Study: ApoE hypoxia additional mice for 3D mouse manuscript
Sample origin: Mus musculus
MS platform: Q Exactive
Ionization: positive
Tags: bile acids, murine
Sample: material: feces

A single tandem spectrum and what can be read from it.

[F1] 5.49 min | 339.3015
101.0712; 1000 C4H9N2O+ | 189.1280; 243 | 133.0653; 144 C9H9O+ | 73.0763; 107 C3H9N2+ | 321.2906; 84 C20H37N2O+ loss of H2O | 95.0856; 78 C7H11+ | 84.0446; 78 C4H6NO+ | 81.0701; 64 C6H9+ | 71.0859; 63 C5H11+ | 57.0704; 62 C4H9+ | 83.0857; 58 C6H11+ | 69.0703; 56 C5H9+ | 97.1014; 53 C7H13+ | 339.3022; 50 precursor | 109.1015; 49 C8H13+ | 86.0602; 48 C4H8NO+ | 62.0605; 47 C2H8NO+ | 102.0745; 46

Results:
F1 (339.3015): Composition C20H39N2O2+; not identified further.
Ranked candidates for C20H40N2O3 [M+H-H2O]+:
30% 4-amino-2-(hexadecanoylamino)butanoic acid, CCCCCCCCCCCCCCCC(=O)NC(CCN)C(=O)O
70% other
